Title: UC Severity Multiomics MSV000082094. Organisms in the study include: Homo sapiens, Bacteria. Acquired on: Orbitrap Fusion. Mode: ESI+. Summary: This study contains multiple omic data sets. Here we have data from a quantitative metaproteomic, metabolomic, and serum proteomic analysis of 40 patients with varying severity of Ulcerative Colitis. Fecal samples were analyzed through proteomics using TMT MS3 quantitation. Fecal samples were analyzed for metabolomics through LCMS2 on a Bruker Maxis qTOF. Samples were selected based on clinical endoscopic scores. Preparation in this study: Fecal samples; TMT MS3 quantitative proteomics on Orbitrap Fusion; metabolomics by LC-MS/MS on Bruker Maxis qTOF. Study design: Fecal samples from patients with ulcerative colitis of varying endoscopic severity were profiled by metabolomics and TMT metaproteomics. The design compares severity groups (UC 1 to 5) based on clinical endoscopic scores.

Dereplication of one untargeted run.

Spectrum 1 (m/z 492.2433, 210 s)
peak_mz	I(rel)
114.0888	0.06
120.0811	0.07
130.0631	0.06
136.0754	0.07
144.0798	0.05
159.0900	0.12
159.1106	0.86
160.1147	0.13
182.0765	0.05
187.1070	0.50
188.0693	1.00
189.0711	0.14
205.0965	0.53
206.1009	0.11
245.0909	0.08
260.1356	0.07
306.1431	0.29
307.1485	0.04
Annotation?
C23H34N5O7+; most likely C23H33N5O7 as [M+H]+. No structure assigned.
Candidates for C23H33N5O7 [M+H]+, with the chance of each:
CC(C)C(NC(=O)C(N)CO)C(=O)NC(C(=O)NC(Cc1c[nH]c2ccccc12)C(=O)O)C(C)O (in silico), p=0.21
not listed, p=0.79
Peak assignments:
306.1431: C15H20N3O4+ (loss of C8H14N2O3)
260.1356: C9H18N5O4+
245.0909: C13H13N2O3+
205.0965: C11H13N2O2+
188.0693: C11H10NO2+
187.1070: C8H15N2O3+
182.0765: C4H12N3O5+
159.0900: C10H11N2+
144.0798: C10H10N+
136.0754: C8H10NO+
120.0811: C8H10N+

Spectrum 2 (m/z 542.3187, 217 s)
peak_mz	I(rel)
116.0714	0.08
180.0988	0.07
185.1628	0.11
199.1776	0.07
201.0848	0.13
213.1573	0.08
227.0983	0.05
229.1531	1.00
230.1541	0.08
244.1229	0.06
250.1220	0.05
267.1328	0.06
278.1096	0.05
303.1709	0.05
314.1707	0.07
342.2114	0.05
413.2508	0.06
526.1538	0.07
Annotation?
Not annotated.

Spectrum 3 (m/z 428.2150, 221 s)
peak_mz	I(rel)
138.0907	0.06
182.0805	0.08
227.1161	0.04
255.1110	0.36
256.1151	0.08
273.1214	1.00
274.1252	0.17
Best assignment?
The ion is C23H30N3O5+.
Peak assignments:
273.1214: C15H17N2O3+ (loss of C8H13NO2)
255.1110: C15H15N2O2+ (loss of C8H15NO3)
227.1161: C14H15N2O+
182.0805: C9H12NO3+
138.0907: C8H12NO+

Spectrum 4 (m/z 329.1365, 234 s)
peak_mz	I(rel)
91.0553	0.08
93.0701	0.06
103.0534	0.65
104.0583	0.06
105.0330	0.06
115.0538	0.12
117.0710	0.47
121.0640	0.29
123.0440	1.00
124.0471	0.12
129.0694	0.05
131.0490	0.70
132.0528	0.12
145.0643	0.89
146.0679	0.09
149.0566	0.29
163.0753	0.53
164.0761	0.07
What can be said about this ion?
The ion is C19H21O5+.
Candidates, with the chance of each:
Hirsutanonol, O=C(CCc1ccc(O)c(O)c1)CC(O)CCc1ccc(O)c(O)c1 as [M+H-H2O]+, p=0.30
hirsutanone, O=C(C=CCCc1ccc(O)c(O)c1)CCc1ccc(O)c(O)c1 as [M+H]+, p=0.06
1,7-bis(3,4-dihydroxyphenyl)-6-hydroxyheptan-3-one, O=C(CCc1ccc(O)c(O)c1)CCC(O)Cc1ccc(O)c(O)c1 as [M+H-H2O]+, p=0.05
not listed, p=0.59
Peak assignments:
163.0753: C10H11O2+ (loss of C9H10O3)
145.0643: C10H9O+ (loss of C9H12O4)
131.0490: C9H7O+ (loss of C10H14O4)
129.0694: C10H9+
123.0440: C7H7O2+
121.0640: C8H9O+
117.0710: C9H9+
115.0538: C9H7+
105.0330: C7H5O+
103.0534: C8H7+
93.0701: C7H9+
91.0553: C7H7+

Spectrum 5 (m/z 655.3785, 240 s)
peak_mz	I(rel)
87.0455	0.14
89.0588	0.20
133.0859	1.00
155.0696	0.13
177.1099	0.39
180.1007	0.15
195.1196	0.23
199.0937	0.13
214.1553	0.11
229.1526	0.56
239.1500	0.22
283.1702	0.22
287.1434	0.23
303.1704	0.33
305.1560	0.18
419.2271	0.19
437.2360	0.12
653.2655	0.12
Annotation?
No confident match or formula.

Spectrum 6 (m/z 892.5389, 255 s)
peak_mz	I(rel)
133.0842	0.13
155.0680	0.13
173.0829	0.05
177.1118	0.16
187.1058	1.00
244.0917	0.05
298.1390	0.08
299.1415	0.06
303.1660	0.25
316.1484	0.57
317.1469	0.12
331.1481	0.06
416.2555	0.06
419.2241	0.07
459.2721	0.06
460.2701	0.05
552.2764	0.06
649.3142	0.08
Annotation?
Not annotated.

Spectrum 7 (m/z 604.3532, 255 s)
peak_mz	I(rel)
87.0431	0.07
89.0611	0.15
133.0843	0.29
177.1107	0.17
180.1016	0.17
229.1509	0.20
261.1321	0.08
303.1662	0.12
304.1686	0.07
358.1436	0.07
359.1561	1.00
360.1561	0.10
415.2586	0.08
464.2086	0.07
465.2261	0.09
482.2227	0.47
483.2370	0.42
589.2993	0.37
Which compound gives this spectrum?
Not annotated.

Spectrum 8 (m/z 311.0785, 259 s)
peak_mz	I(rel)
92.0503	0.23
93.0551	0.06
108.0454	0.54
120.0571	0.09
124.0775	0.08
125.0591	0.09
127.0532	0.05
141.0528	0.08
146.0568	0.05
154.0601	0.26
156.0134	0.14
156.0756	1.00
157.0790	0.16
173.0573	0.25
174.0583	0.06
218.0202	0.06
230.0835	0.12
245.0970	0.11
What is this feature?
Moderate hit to Sulfadimethoxine, COc1cc(NS(=O)(=O)c2ccc(N)cc2)nc(OC)n1; C12H14N4O4S as [M+H]+. The formula is firmer than the structure. Could also be Sulfadoxine (COc1ncnc(NS(=O)(=O)c2ccc(N)cc2)c1OC).
Peak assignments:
156.0756: C6H10N3O2+ (loss of C6H5NO2S)
154.0601: C6H8N3O2+ (loss of C6H7NO2S)
127.0532: C10H7+ (loss of C2H8N4O4S)
125.0591: C7H9O2+ (loss of C5H6N4O2S)
108.0454: C6H6NO+
92.0503: C6H6N+

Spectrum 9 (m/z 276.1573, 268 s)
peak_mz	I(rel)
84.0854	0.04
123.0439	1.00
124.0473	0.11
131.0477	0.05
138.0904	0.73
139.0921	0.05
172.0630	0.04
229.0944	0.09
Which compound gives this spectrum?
C16H22NO3+; most likely C16H21NO3 as [M+H]+. No structure assigned.
Candidates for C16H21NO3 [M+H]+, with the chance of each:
O=C(C=CCCc1ccc(O)c(O)c1)N1CCCCC1 (in silico), p=0.19
not listed, p=0.81
Peak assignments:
138.0904: C8H12NO+ (loss of C8H10O2)
131.0477: C9H7O+ (loss of C7H15NO2)
123.0439: C7H7O2+ (loss of C9H15NO)

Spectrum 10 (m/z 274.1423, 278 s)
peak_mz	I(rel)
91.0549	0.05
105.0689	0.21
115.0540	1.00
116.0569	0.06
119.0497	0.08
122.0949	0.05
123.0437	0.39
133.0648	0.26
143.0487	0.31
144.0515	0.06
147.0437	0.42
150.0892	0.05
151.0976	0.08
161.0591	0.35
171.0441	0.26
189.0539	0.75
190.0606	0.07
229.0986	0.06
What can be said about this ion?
The ion is C16H20NO3+.
Peak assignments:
189.0539: C11H9O3+ (loss of C5H11N)
171.0441: C11H7O2+ (loss of C5H13NO)
161.0591: C10H9O2+ (loss of C6H11NO)
147.0437: C9H7O2+ (loss of C7H13NO)
143.0487: C10H7O+ (loss of C6H13NO2)
133.0648: C9H9O+ (loss of C7H11NO2)
123.0437: C7H7O2+ (loss of C9H13NO)
122.0949: C8H12N+ (loss of C8H8O3)
119.0497: C8H7O+ (loss of C8H13NO2)
115.0540: C9H7+ (loss of C7H13NO3)
105.0689: C8H9+ (loss of C8H11NO3)
91.0549: C7H7+ (loss of C9H13NO3)

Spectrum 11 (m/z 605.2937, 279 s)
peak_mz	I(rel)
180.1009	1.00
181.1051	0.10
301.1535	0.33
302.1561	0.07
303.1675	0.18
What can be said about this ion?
The ion is C33H41N4O7+. Likely class: Tetrapyrroles and derivatives.
Peak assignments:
301.1535: C17H21N2O3+
180.1009: C10H14NO2+

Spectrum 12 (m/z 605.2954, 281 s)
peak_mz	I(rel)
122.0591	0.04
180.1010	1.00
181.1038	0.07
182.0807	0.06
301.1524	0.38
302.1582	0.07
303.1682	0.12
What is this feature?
C33H41N4O7+; most likely C33H40N4O7 as [M+H]+. No structure assigned. Likely class: Tetrapyrroles and derivatives.
Peak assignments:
182.0807: C9H12NO3+
180.1010: C10H14NO2+
122.0591: C7H8NO+
